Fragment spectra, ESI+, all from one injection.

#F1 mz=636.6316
250.2539 = 9 = C17H32N+; 252.2644 = 2; 264.2691 = 28 = C18H34N+; 282.2821 = 4; 600.6099 = 9 = C41H78NO+ (loss of 2 H2O); 618.6180 = 100 = C41H80NO2+ (loss of H2O); 636.6313 = 26 = precursor
Annotation?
C41H82NO3+; most likely C41H81NO3 as [M+H]+. No structure assigned. Retention 523 s.

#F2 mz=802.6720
179.0000 = 1; 184.0727 = 16 = C9H12O4+•; 185.0767 = 1; 267.2685 = 2 = C18H35O+; 341.3066 = 8 = C21H41O3+; 359.3181 = 13 = C21H43O4+; 427.2523 = 16; 483.3877 = 4; 742.5165 = 1; 767.5591 = 1; 785.5560 = 3; 802.6693 = 100 = precursor
Annotation?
Lipid: PC O-38:1 (C46H92NO7P, [M+H]+). Retention 524 s.

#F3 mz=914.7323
569.4592 = 13 = C37H61O4+; 593.4493 = 1; 595.4708 = 10; 601.5195 = 2 = C39H69O4+; 613.4988 = 1 = C43H65O2+; 615.5020 = 4 = C39H67O5+; 617.5057 = 2 = C38H67NO5+•; 621.4852 = 1; 647.5071 = 6 = C43H67O4+; 669.4961 = 1; 897.7058 = 4 = C59H93O6+ (loss of NH3); 897.7479 = 2; 911.8455 = 1; 914.7271 = 100 = precursor
Identity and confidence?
C59H96NO6+; most likely C59H92O6 as [M+NH4]+. No structure assigned. Retention 572 s.

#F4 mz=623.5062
88.1180 = 3; 199.0758 = 58 = C13H11O2+; 241.0884 = 52 = C15H13O3+; 255.1361 = 15; 255.1519 = 3; 297.1498 = 52 = C19H21O3+; 353.1932 = 5; 353.2107 = 37 = C23H29O3+; 511.3774 = 11 = C33H51O4+ (loss of C8H16); 567.3973 = 7; 567.4445 = 41 = C37H59O4+ (loss of C4H8); 623.5062 = 100 = precursor
Annotation?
Ion formula C41H67O4+; adduct and structure open. Retention 576 s.

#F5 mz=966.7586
201.1639 = 1 = C15H21+; 267.2105 = 1; 285.2208 = 1; 311.2366 = 1 = C22H31O+; 337.2744 = 4 = C21H37O3+; 385.2765 = 1; 621.4886 = 24 = C41H65O4+; 623.5056 = 1; 645.4875 = 1 = C43H65O4+; 647.5039 = 23 = C43H67O4+; 669.4880 = 5 = C45H65O4+; 949.7278 = 7 = C63H97O6+ (loss of NH3); 963.6578 = 1; 966.7543 = 100 = precursor
What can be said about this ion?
triacylglycerol; TG 60:13; C63H96O6; [M+NH4]+. Sum composition; the individual chains are not resolved. Retention 577 s.

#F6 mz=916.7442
311.2546 = 2; 337.2762 = 2 = C21H37O3+; 571.4747 = 19 = C37H63O4+; 573.4887 = 1 = C37H65O4+; 595.4745 = 4 = C39H63O4+; 597.4893 = 14 = C39H65O4+; 617.5089 = 1; 619.4708 = 5 = C41H63O4+; 621.4887 = 6 = C41H65O4+; 623.5043 = 2 = C41H67O4+; 645.4902 = 3 = C43H65O4+; 647.5084 = 2 = C43H67O4+; 899.7148 = 9 = C59H95O6+ (loss of NH3); 916.7402 = 100 = precursor
Annotation?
Level 3: TG 56:10 | C59H94O6 | [M+NH4]+. Retention 579 s.

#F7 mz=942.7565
201.1640 = 2 = C15H21+; 267.2115 = 3 = C20H27+; 285.2222 = 3 = C20H29O+; 337.2755 = 8 = C21H37O3+; 339.2906 = 5 = C21H39O3+; 597.4897 = 18 = C39H65O4+; 621.4902 = 25 = C41H65O4+; 623.5048 = 42 = C41H67O4+; 643.4741 = 4 = C43H63O4+; 645.4891 = 9 = C43H65O4+; 647.5053 = 6 = C43H67O4+; 925.7310 = 17 = C61H97O6+ (loss of NH3); 939.7375 = 2; 942.7559 = 100 = precursor
What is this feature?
triacylglycerol; TG 58:11; C61H96O6; [M+NH4]+. Retention 585 s.

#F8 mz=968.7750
311.2399 = 1 = C22H31O+; 337.2758 = 2 = C21H37O3+; 339.2897 = 1 = C21H39O3+; 621.4890 = 4 = C41H65O4+; 623.5051 = 24 = C41H67O4+; 625.5184 = 1; 647.5068 = 10 = C43H67O4+; 649.5210 = 14 = C43H69O4+; 669.4854 = 2; 671.5066 = 4 = C45H67O4+; 697.5172 = 1; 951.7455 = 8 = C63H99O6+ (loss of NH3); 965.6833 = 1; 968.7704 = 100 = precursor
Annotation?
Level 3: TG 60:12 | C63H98O6 | [M+NH4]+. Retention 587 s.

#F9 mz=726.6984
341.3066 = 7 = C21H41O3+; 425.3996 = 11 = C27H53O3+; 691.6632 = 100 = C45H87O4+ (loss of H2O + NH3); 726.7035 = 15 = precursor
Annotation?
Best ion formula, uncertain: C45H92NO5+. Retention 594 s.

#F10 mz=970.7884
311.2378 = 1 = C22H31O+; 339.2910 = 2 = C21H39O3+; 623.5055 = 8 = C41H67O4+; 624.5092 = 5; 625.5187 = 23 = C41H69O4+; 647.5059 = 4 = C43H67O4+; 649.5208 = 8 = C43H69O4+; 651.5356 = 14 = C43H71O4+; 671.5061 = 4 = C45H67O4+; 673.5193 = 4 = C45H69O4+; 697.5096 = 2; 953.7584 = 11 = C63H101O6+ (loss of NH3); 967.6793 = 1; 970.7840 = 100 = precursor
Which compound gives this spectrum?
Lipid: TG 60:11 (C63H100O6, [M+NH4]+). Retention 598 s.

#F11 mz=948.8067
265.2540 = 3 = C18H33O+; 293.2276 = 4 = C22H29+; 311.2385 = 8 = C22H31O+; 339.2909 = 7 = C21H39O3+; 601.5206 = 4 = C39H69O4+; 603.5342 = 72 = C39H71O4+; 627.5358 = 2; 647.5034 = 8 = C43H67O4+; 649.5187 = 39 = C43H69O4+; 651.5363 = 6 = C43H71O4+; 913.7650 = 2; 931.7754 = 24 = C61H103O6+ (loss of NH3); 945.7643 = 3; 948.8004 = 100 = precursor
What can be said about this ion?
[M+NH4]+ of TG 58:8, C61H102O6 (rule-based lipid annotation). Retention 618 s.

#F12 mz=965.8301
59.0648 = 2; 601.5171 = 2; 603.5466 = 2; 618.5633 = 1; 620.5443 = 5 = C42H70NO2+; 620.5759 = 3; 624.5018 = 2; 880.7421 = 60 = C56H98NO6+ (loss of C5H11N); 905.7351 = 5; 905.7648 = 3 = C59H101O6+ (loss of C2H8N2); 907.7520 = 2; 907.7823 = 4 = C59H103O6+ (loss of C2H6N2); 948.7820 = 6; 965.8330 = 100 = precursor
Which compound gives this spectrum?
Ion formula C61H109N2O6+; adduct and structure open. This ion alone may not settle the call. Retention 623 s.

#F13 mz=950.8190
313.2610 = 2; 339.2865 = 4; 577.5195 = 16 = C37H69O4+; 603.5357 = 16 = C39H71O4+; 605.5508 = 6 = C39H73O4+; 623.5004 = 3; 629.5522 = 6 = C41H73O4+; 631.5659 = 8 = C41H75O4+; 649.5202 = 3 = C43H69O4+; 651.5360 = 15 = C43H71O4+; 653.5449 = 3 = C42H71NO4+•; 677.5514 = 9 = C45H73O4+; 933.7936 = 14 = C61H105O6+ (loss of NH3); 950.8174 = 100 = precursor
Best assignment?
Lipid: TG 58:7 (C61H104O6, [M+NH4]+). Retention 626 s.

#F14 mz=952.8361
313.2533 = 1 = C22H33O+; 577.5196 = 2 = C37H69O4+; 603.5349 = 2 = C39H71O4+; 605.5522 = 11 = C39H73O4+; 625.5198 = 4 = C41H69O4+; 629.5511 = 2 = C41H73O4+; 631.5671 = 14 = C41H75O4+; 633.5779 = 1; 651.5361 = 9 = C43H71O4+; 653.5521 = 11 = C43H73O4+; 655.5670 = 1 = C43H75O4+; 679.5641 = 3; 935.8086 = 13 = C61H107O6+ (loss of NH3); 952.8334 = 100 = precursor
What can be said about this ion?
Lipid: TG 58:6 (C61H106O6, [M+NH4]+). Sum composition; the individual chains are not resolved. Retention 636 s.

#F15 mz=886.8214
587.5408 = 14 = C39H71O3+; 589.5565 = 100 = C39H73O3+; 591.5721 = 17 = C39H75O3+; 599.5060 = 17; 601.5266 = 3; 613.5565 = 2; 869.7964 = 34 = C57H105O5+ (loss of NH3)
What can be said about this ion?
Best ion formula, uncertain: C57H108NO5+. Retention 648 s.

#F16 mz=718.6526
135.1179 = 2; 147.1160 = 3; 161.1324 = 3; 175.1479 = 2; 243.2114 = 2; 257.2269 = 2; 369.3523 = 62 = C27H45+; 397.3835 = 100 = C29H49+; 718.6479 = 51 = precursor
What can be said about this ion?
Lipid: CE 22:4 (C49H80O2, [M+NH4]+). Retention 650 s.

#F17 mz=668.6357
147.1165 = 2; 161.1320 = 2; 369.3527 = 100 = C27H45+; 370.3556 = 4; 371.3652 = 11; 651.6097 = 4; 668.6342 = 27 = precursor
Best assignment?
Level 3: CE 18:1 | C45H78O2 | [M+NH4]+. Retention 653 s.

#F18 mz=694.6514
161.1336 = 2; 397.3850 = 100 = C29H49+; 579.5362 = 15 = C40H69NO+•; 694.6526 = 27 = precursor
What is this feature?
SE 29:1/18:2, CCCCCC=CCC=CCCCCCCCC(=O)OC1CCC2(C)C(=CCC3C2CCC2(C)C(C(C)CCC(CC)C(C)C)CCC32)C1 or a close isomer (C47H80O2, [M+NH4]+). Retention 655 s.
Candidates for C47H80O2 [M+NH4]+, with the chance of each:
  SE 29:1/18:2, CCCCCC=CCC=CCCCCCCCC(=O)OC1CCC2(C)C(=CCC3C2CCC2(C)C(C(C)CCC(CC)C(C)C)CCC32)C1, p=0.46
  CCCCCC1CC1CC1CC1CCCCCCCC(=O)OC1CCC2(C)C(=CCC3C2CCC2(C)C(C(C)CCCC(C)C)CCC32)C1, p=0.09
  none of these, p=0.45

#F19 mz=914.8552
565.5486 = 6; 591.5729 = 5 = C39H75O3+; 593.5900 = 4; 599.5049 = 17; 601.5231 = 3; 613.5560 = 2; 615.5735 = 20 = C41H75O3+; 617.5862 = 100 = C41H77O3+; 619.6022 = 30 = C41H79O3+; 627.5334 = 3; 641.5840 = 9; 897.8278 = 39 = C59H109O5+ (loss of NH3)
Annotation?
C59H112NO5+; most likely C59H108O5 as [M+NH4]+. No structure assigned. Retention 663 s.

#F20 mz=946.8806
547.4693 = 1; 561.4824 = 1; 575.5046 = 13 = C37H67O4+; 589.5274 = 1; 603.5334 = 5 = C39H71O4+; 645.5811 = 4 = C42H77O4+; 647.5989 = 5 = C42H79O4+; 649.6140 = 20 = C42H81O4+; 661.6118 = 1 = C43H81O4+; 673.6146 = 13 = C44H81O4+; 675.6270 = 5; 687.6392 = 1; 929.8676 = 1; 946.8773 = 100 = precursor
Best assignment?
Level 3: TG 57:2 | C60H112O6 | [M+NH4]+. Sum composition; the individual chains are not resolved. Retention 672 s.

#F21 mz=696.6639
161.1338 = 4; 327.2278 = 15; 328.2347 = 6; 369.3524 = 87 = C27H45+; 397.3888 = 5; 413.2819 = 4; 579.5333 = 12; 580.5386 = 8; 581.5407 = 100; 623.3709 = 6; 679.4248 = 4; 696.6629 = 26 = precursor
Identity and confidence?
Lipid: CE 20:1 (C47H82O2, [M+NH4]+). Retention 679 s.

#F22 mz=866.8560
551.5032 = 9; 565.5558 = 16 = C37H73O3+; 579.5352 = 15; 593.5858 = 100 = C39H77O3+; 621.6205 = 5 = C41H81O3+; 849.8265 = 9 = C55H109O5+ (loss of NH3)
What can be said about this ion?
Best ion formula, uncertain: C55H112NO5+. Retention 685 s.

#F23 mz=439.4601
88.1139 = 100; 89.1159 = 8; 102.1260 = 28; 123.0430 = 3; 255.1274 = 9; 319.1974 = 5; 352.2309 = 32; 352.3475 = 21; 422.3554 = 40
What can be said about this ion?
Unassigned. Retention 686 s.

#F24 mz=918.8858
575.5025 = 5; 589.5516 = 3; 603.5353 = 15; 617.5864 = 38 = C41H77O3+; 619.6024 = 34 = C41H79O3+; 621.6191 = 100 = C41H81O3+; 631.5715 = 2; 645.6158 = 35; 647.6294 = 4; 901.8655 = 11 = C59H113O5+ (loss of NH3); 918.8865 = 85 = precursor
Best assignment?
Best ion formula, uncertain: C59H116NO5+. Retention 687 s.

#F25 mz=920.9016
575.4999 = 2; 577.5179 = 13; 591.5659 = 3; 593.5899 = 9 = C39H77O3+; 605.5517 = 11; 619.6033 = 36 = C41H79O3+; 621.6185 = 100 = C41H81O3+; 647.6346 = 74 = C43H83O3+; 649.6517 = 6 = C43H85O3+; 675.6655 = 2; 903.8767 = 16 = C59H115O5+ (loss of NH3); 920.9008 = 85 = precursor
Which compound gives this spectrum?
Best ion formula, uncertain: C59H118NO5+. Retention 703 s.

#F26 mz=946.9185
577.5190 = 4 = C37H69O4+; 603.5369 = 13; 605.5586 = 3; 617.5845 = 5; 619.6015 = 10 = C41H79O3+; 621.6147 = 4; 631.5727 = 4; 645.6220 = 21 = C43H81O3+; 647.6354 = 100 = C43H83O3+; 649.6506 = 43 = C43H85O3+; 673.6484 = 22 = C45H85O3+; 675.6687 = 6 = C45H87O3+; 929.8889 = 13 = C61H117O5+ (loss of NH3); 946.9149 = 99 = precursor
Which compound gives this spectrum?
C61H120NO5+; most likely C61H116O5 as [M+NH4]+. No structure assigned. Retention 703 s.

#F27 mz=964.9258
551.5061 = 5 = C35H67O4+; 579.5377 = 11 = C37H71O4+; 607.5694 = 11 = C39H75O4+; 635.5997 = 2 = C41H79O4+; 663.6306 = 36 = C43H83O4+; 677.6471 = 1; 691.6613 = 21 = C45H87O4+; 964.9289 = 100 = precursor
Annotation?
Lipid: TG 58:0 (C61H118O6, [M+NH4]+). Retention 707 s.

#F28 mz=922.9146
551.5019 = 3; 565.5555 = 3; 577.5187 = 4; 579.5336 = 9; 593.5886 = 12 = C39H77O3+; 607.5687 = 5; 621.6191 = 42 = C41H81O3+; 649.6510 = 100 = C43H85O3+; 905.7638 = 2; 905.8923 = 13 = C59H117O5+ (loss of NH3); 922.9168 = 57 = precursor
Best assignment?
Best ion formula, uncertain: C59H120NO5+. Retention 721 s.

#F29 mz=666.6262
147.1178 = 2; 161.1325 = 2; 369.3519 = 100 = C27H45+; 631.5388 = 4; 666.6190 = 34 = precursor
What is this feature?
C45H80NO2+; most likely C45H76O2 as [M+NH4]+. No structure assigned. Retention 731 s.

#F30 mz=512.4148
88.1135 = 3; 89.0609 = 3 = C4H9O2+; 102.1291 = 1; 133.0866 = 7 = C6H13O3+; 177.1117 = 3; 239.1512 = 1; 271.1499 = 1; 283.1735 = 2; 327.2023 = 37 = C14H31O8+ (loss of C12H27N); 351.1296 = 2; 430.2395 = 2; 495.3860 = 9; 512.4164 = 100 = precursor
Which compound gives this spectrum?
C26H58NO8+; most likely C26H54O8 as [M+NH4]+. No structure assigned. Retention 984 s.
Candidates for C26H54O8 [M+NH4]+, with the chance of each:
  Dodecylheptaglycol, CCCCCCCCCCCCOCCOCCOCCOCCOCCOCCOCCO, p=0.14
  CCCCCCCCCCC(C)OCCOCCOCCOCCOCCOCCOCCO (in silico), p=0.07
  CCCCCCCC(CCCC)OCCOCCOCCOCCOCCOCCOCCO, p=0.06
  none of these, p=0.73

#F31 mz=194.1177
58.0675 = 4; 77.0390 = 4 = C6H5+ (loss of C5H11NO2); 107.0498 = 24 = C7H7O+ (loss of C4H9NO); 135.0442 = 45 = C8H7O2+ (loss of C3H9N); 135.0935 = 1; 194.1177 = 100 = precursor
What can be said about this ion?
Ion formula C11H16NO2+; adduct and structure open. Retention 1068 s.

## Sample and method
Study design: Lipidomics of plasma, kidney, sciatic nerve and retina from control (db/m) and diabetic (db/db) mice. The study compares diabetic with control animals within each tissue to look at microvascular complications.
Run type: pooled QC
Title: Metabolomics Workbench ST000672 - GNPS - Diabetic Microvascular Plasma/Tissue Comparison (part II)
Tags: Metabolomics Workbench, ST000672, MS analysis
